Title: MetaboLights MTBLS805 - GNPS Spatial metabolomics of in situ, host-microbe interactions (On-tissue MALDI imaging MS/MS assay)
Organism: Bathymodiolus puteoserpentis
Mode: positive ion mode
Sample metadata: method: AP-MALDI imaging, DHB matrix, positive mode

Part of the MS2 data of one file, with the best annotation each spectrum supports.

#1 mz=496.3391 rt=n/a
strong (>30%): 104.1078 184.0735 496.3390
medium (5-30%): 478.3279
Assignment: lysophosphatidylcholine; LPC 16:0; C24H50NO7P; [M+H]+.
Annotated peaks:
  m/z 104.1078 C5H14NO+
  m/z 184.0735 C5H15NO4P+
  m/z 478.3279 C24H49NO6P+
  m/z 496.3390 C24H51NO7P+ precursor

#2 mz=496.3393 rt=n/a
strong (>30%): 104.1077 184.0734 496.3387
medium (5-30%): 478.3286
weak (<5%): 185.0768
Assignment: Fragments are those of a lysophosphatidylcholine. Mass fits LPC 16:0, C24H50NO7P, as [M+H]+.
Annotated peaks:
  m/z 104.1077 C5H14NO+
  m/z 184.0734 C5H15NO4P+
  m/z 478.3286 C24H49NO6P+
  m/z 496.3387 C24H51NO7P+ precursor

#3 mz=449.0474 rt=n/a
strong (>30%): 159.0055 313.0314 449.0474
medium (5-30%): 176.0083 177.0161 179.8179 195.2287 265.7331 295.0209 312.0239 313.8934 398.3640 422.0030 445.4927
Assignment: Likely formula C21H14O10 ([M+Na]+, ion C21H14NaO10+).
Annotated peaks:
  m/z 159.0055 C7H4NaO3+
  m/z 176.0083 C7H5NaO4+•
  m/z 177.0161 C7H6NaO4+
  m/z 295.0209 C14H8NaO6+
  m/z 312.0239 C14H9NaO7+•
  m/z 313.0314 C14H10NaO7+
  m/z 449.0474 C21H14NaO10+ precursor

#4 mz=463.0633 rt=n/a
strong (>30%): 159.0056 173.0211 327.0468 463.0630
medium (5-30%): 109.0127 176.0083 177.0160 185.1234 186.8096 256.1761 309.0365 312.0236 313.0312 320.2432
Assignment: Likely formula C22H16O10 ([M+Na]+, ion C22H16NaO10+).
Annotated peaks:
  m/z 109.0127 C2H5O5+
  m/z 159.0056 C7H4NaO3+
  m/z 173.0211 C8H6NaO3+
  m/z 176.0083 C7H5NaO4+•
  m/z 177.0160 C7H6NaO4+
  m/z 309.0365 C15H10NaO6+
  m/z 313.0312 C14H10NaO7+
  m/z 327.0468 C15H12NaO7+
  m/z 463.0630 C22H16NaO10+ precursor

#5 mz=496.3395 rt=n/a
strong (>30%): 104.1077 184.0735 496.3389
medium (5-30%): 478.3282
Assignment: Lipid: LPC 16:0 (C24H50NO7P, [M+H]+).
Annotated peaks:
  m/z 104.1077 C5H14NO+
  m/z 184.0735 C5H15NO4P+
  m/z 478.3282 C24H49NO6P+
  m/z 496.3389 C24H51NO7P+ precursor

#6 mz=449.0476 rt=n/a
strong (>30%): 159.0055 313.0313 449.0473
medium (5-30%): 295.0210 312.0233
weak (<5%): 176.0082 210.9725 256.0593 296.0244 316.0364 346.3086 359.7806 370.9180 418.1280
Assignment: Likely formula C21H14O10 ([M+Na]+, ion C21H14NaO10+). Class: Depsides and depsidones.
Annotated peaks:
  m/z 159.0055 C7H4NaO3+
  m/z 210.9725 C4H3O10+
  m/z 295.0210 C14H8NaO6+
  m/z 312.0233 C14H9NaO7+•
  m/z 313.0313 C14H10NaO7+
  m/z 449.0473 C21H14NaO10+ precursor

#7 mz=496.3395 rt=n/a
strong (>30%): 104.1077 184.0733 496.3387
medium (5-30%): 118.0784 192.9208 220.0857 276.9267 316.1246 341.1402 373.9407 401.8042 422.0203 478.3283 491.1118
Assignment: [M+H]+ of LPC 16:0, C24H50NO7P (rule-based lipid annotation).
Annotated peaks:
  m/z 104.1077 C5H14NO+
  m/z 184.0733 C5H15NO4P+
  m/z 478.3283 C24H49NO6P+
  m/z 496.3387 C24H51NO7P+ precursor

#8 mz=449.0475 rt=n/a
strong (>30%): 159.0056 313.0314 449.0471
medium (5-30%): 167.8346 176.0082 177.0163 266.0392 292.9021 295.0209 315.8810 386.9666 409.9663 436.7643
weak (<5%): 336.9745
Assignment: Likely formula C21H14O10 ([M+Na]+, ion C21H14NaO10+).
Annotated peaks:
  m/z 159.0056 C7H4NaO3+
  m/z 177.0163 C7H6NaO4+
  m/z 295.0209 C14H8NaO6+
  m/z 313.0314 C14H10NaO7+
  m/z 449.0471 C21H14NaO10+ precursor

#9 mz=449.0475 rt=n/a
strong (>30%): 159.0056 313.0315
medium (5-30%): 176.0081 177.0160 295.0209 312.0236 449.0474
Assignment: Likely formula C21H14O10 ([M+Na]+, ion C21H14NaO10+). Class: Depsides and depsidones.
Annotated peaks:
  m/z 159.0056 C7H4NaO3+
  m/z 176.0081 C7H5NaO4+•
  m/z 177.0160 C7H6NaO4+
  m/z 295.0209 C14H8NaO6+
  m/z 312.0236 C14H9NaO7+•
  m/z 313.0315 C14H10NaO7+
  m/z 449.0474 C21H14NaO10+ precursor

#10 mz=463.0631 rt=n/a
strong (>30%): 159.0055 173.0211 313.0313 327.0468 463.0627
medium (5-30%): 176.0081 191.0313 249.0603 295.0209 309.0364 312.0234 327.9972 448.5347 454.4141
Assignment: Likely formula C22H16O10 ([M+Na]+, ion C22H16NaO10+).
Annotated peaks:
  m/z 159.0055 C7H4NaO3+
  m/z 173.0211 C8H6NaO3+
  m/z 176.0081 C7H5NaO4+•
  m/z 191.0313 C8H8NaO4+
  m/z 295.0209 C14H8NaO6+
  m/z 309.0364 C15H10NaO6+
  m/z 313.0313 C14H10NaO7+
  m/z 327.0468 C15H12NaO7+
  m/z 463.0627 C22H16NaO10+ precursor

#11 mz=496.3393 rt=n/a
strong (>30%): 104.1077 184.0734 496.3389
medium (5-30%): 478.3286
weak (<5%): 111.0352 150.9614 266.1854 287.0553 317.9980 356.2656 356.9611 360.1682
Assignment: lysophosphatidylcholine; LPC 16:0; C24H50NO7P; [M+H]+.
Annotated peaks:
  m/z 104.1077 C5H14NO+
  m/z 184.0734 C5H15NO4P+
  m/z 478.3286 C24H49NO6P+
  m/z 496.3389 C24H51NO7P+ precursor

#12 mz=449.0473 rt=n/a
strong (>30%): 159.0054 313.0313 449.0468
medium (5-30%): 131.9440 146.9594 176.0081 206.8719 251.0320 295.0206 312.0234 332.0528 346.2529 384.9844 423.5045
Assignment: Likely formula C21H14O10 ([M+Na]+, ion C21H14NaO10+). Class: Depsides and depsidones.
Annotated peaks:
  m/z 159.0054 C7H4NaO3+
  m/z 176.0081 C7H5NaO4+•
  m/z 251.0320 C13H8NaO4+
  m/z 295.0206 C14H8NaO6+
  m/z 313.0313 C14H10NaO7+
  m/z 449.0468 C21H14NaO10+ precursor

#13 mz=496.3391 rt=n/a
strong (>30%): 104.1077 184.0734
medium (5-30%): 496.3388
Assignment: lysophosphatidylcholine; LPC 16:0; C24H50NO7P; [M+H]+.
Annotated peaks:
  m/z 104.1077 C5H14NO+
  m/z 184.0734 C5H15NO4P+
  m/z 496.3388 C24H51NO7P+ precursor

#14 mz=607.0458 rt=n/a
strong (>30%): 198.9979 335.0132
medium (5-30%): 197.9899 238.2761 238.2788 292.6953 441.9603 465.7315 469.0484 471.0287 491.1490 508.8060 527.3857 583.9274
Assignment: No annotation.

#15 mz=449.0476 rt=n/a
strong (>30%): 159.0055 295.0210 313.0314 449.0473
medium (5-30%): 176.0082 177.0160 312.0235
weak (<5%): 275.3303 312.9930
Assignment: Likely formula C21H14O10 ([M+Na]+, ion C21H14NaO10+). Class: Depsides and depsidones.
Annotated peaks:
  m/z 159.0055 C7H4NaO3+
  m/z 176.0082 C7H5NaO4+•
  m/z 177.0160 C7H6NaO4+
  m/z 295.0210 C14H8NaO6+
  m/z 312.0235 C14H9NaO7+•
  m/z 313.0314 C14H10NaO7+
  m/z 449.0473 C21H14NaO10+ precursor

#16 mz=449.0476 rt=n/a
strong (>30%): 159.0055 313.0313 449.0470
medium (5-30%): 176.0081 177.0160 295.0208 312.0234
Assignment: Likely formula C21H14O10 ([M+Na]+, ion C21H14NaO10+).
Annotated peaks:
  m/z 159.0055 C7H4NaO3+
  m/z 176.0081 C7H5NaO4+•
  m/z 177.0160 C7H6NaO4+
  m/z 295.0208 C14H8NaO6+
  m/z 312.0234 C14H9NaO7+•
  m/z 313.0313 C14H10NaO7+
  m/z 449.0470 C21H14NaO10+ precursor

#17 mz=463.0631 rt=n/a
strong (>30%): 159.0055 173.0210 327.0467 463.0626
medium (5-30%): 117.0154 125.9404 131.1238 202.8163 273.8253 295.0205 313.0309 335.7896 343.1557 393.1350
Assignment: Likely formula C22H16O10 ([M+Na]+, ion C22H16NaO10+).
Annotated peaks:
  m/z 117.0154 C2H6NaO4+
  m/z 159.0055 C7H4NaO3+
  m/z 173.0210 C8H6NaO3+
  m/z 295.0205 C14H8NaO6+
  m/z 313.0309 C14H10NaO7+
  m/z 327.0467 C15H12NaO7+
  m/z 463.0626 C22H16NaO10+ precursor

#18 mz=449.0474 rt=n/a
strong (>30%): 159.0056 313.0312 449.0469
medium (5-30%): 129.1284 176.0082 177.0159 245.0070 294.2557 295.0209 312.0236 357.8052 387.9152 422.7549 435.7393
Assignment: Likely formula C21H14O10 ([M+Na]+, ion C21H14NaO10+).
Annotated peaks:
  m/z 159.0056 C7H4NaO3+
  m/z 176.0082 C7H5NaO4+•
  m/z 177.0159 C7H6NaO4+
  m/z 295.0209 C14H8NaO6+
  m/z 312.0236 C14H9NaO7+•
  m/z 313.0312 C14H10NaO7+
  m/z 449.0469 C21H14NaO10+ precursor

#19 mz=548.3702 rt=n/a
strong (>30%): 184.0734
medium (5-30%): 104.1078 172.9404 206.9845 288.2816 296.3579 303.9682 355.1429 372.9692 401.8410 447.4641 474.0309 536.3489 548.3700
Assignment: [M+H]+ of LPC 20:2, C28H54NO7P (rule-based lipid annotation). The chain is known only by its carbons and double bonds.
Annotated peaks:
  m/z 104.1078 C5H14NO+
  m/z 184.0734 C5H15NO4P+
  m/z 548.3700 C28H55NO7P+ precursor

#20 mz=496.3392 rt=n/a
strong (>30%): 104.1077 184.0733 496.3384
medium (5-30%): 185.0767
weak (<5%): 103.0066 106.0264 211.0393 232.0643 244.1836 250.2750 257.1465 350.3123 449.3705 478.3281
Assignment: [M+H]+ of LPC 16:0, C24H50NO7P (rule-based lipid annotation).
Annotated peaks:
  m/z 104.1077 C5H14NO+
  m/z 184.0733 C5H15NO4P+
  m/z 478.3281 C24H49NO6P+
  m/z 496.3384 C24H51NO7P+ precursor

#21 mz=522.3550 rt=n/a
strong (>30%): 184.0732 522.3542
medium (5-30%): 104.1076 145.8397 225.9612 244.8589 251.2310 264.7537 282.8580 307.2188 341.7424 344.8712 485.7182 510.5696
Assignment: [M+H]+ of LPC 18:1, C26H52NO7P (rule-based lipid annotation).
Annotated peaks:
  m/z 104.1076 C5H14NO+
  m/z 184.0732 C5H15NO4P+
  m/z 522.3542 C26H53NO7P+ precursor

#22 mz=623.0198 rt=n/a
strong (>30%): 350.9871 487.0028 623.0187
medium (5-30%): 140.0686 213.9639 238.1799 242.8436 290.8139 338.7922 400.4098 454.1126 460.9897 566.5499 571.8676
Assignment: Unassigned.

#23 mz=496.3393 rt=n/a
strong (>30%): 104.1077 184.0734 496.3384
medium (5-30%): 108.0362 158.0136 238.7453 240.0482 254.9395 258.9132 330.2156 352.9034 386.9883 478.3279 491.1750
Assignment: LPC 16:0, C24H50NO7P, [M+H]+; lysophosphatidylcholine by its class-specific fragments.
Annotated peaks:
  m/z 104.1077 C5H14NO+
  m/z 184.0734 C5H15NO4P+
  m/z 478.3279 C24H49NO6P+
  m/z 496.3384 C24H51NO7P+ precursor

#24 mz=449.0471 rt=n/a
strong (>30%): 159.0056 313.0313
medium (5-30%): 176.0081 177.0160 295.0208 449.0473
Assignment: Likely formula C21H14O10 ([M+Na]+, ion C21H14NaO10+). Class: Depsides and depsidones.
Annotated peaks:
  m/z 159.0056 C7H4NaO3+
  m/z 176.0081 C7H5NaO4+•
  m/z 177.0160 C7H6NaO4+
  m/z 295.0208 C14H8NaO6+
  m/z 313.0313 C14H10NaO7+
  m/z 449.0473 C21H14NaO10+ precursor

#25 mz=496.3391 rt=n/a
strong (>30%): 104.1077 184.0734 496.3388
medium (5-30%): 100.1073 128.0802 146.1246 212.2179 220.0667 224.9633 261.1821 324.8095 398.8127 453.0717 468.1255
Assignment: lysophosphatidylcholine; LPC 16:0; C24H50NO7P; [M+H]+. Branching and the place of the chain on the backbone are not determined.
Annotated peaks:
  m/z 104.1077 C5H14NO+
  m/z 184.0734 C5H15NO4P+
  m/z 496.3388 C24H51NO7P+ precursor

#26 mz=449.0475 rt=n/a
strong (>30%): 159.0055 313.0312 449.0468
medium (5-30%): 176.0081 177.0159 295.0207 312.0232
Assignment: Likely formula C21H14O10 ([M+Na]+, ion C21H14NaO10+).
Annotated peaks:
  m/z 159.0055 C7H4NaO3+
  m/z 176.0081 C7H5NaO4+•
  m/z 177.0159 C7H6NaO4+
  m/z 295.0207 C14H8NaO6+
  m/z 312.0232 C14H9NaO7+•
  m/z 313.0312 C14H10NaO7+
  m/z 449.0468 C21H14NaO10+ precursor

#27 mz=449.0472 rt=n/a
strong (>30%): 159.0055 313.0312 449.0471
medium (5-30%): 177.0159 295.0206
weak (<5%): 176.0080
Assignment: Likely formula C21H14O10 ([M+Na]+, ion C21H14NaO10+).
Annotated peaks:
  m/z 159.0055 C7H4NaO3+
  m/z 177.0159 C7H6NaO4+
  m/z 295.0206 C14H8NaO6+
  m/z 313.0312 C14H10NaO7+
  m/z 449.0471 C21H14NaO10+ precursor

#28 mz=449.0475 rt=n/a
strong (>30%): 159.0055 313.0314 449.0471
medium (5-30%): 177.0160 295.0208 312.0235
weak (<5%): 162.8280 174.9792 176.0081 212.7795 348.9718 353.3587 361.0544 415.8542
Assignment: Likely formula C21H14O10 ([M+Na]+, ion C21H14NaO10+).
Annotated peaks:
  m/z 159.0055 C7H4NaO3+
  m/z 176.0081 C7H5NaO4+•
  m/z 177.0160 C7H6NaO4+
  m/z 295.0208 C14H8NaO6+
  m/z 312.0235 C14H9NaO7+•
  m/z 313.0314 C14H10NaO7+
  m/z 361.0544 C17H13O9+
  m/z 449.0471 C21H14NaO10+ precursor

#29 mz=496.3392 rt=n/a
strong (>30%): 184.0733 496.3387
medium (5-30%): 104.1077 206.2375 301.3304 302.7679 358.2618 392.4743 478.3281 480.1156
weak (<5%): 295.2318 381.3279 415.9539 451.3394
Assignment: Fragments are those of a lysophosphatidylcholine. Mass fits LPC 16:0, C24H50NO7P, as [M+H]+. The spectrum gives chain length, not branching or attachment site.
Annotated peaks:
  m/z 104.1077 C5H14NO+
  m/z 184.0733 C5H15NO4P+
  m/z 478.3281 C24H49NO6P+
  m/z 496.3387 C24H51NO7P+ precursor

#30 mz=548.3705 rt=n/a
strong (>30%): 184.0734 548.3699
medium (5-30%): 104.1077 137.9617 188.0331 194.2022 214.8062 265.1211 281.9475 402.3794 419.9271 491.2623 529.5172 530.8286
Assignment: [M+H]+ of LPC 20:2, C28H54NO7P (rule-based lipid annotation).
Annotated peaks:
  m/z 104.1077 C5H14NO+
  m/z 184.0734 C5H15NO4P+
  m/z 548.3699 C28H55NO7P+ precursor

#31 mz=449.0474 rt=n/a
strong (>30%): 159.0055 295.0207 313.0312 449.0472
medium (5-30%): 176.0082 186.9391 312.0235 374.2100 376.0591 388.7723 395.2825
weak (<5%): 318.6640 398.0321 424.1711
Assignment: Likely formula C21H14O10 ([M+Na]+, ion C21H14NaO10+). Class: Depsides and depsidones.
Annotated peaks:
  m/z 159.0055 C7H4NaO3+
  m/z 295.0207 C14H8NaO6+
  m/z 313.0312 C14H10NaO7+
  m/z 449.0472 C21H14NaO10+ precursor

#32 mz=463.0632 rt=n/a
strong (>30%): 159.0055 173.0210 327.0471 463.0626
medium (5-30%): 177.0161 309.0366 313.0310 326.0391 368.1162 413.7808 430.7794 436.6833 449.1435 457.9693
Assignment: Likely formula C22H16O10 ([M+Na]+, ion C22H16NaO10+).
Annotated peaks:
  m/z 159.0055 C7H4NaO3+
  m/z 173.0210 C8H6NaO3+
  m/z 177.0161 C7H6NaO4+
  m/z 309.0366 C15H10NaO6+
  m/z 313.0310 C14H10NaO7+
  m/z 327.0471 C15H12NaO7+
  m/z 463.0626 C22H16NaO10+ precursor

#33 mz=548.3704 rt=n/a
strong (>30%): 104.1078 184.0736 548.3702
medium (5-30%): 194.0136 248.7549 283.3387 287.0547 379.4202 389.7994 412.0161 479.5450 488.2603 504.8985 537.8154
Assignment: [M+H]+ of LPC 20:2, C28H54NO7P (rule-based lipid annotation).
Annotated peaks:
  m/z 104.1078 C5H14NO+
  m/z 184.0736 C5H15NO4P+
  m/z 548.3702 C28H55NO7P+ precursor
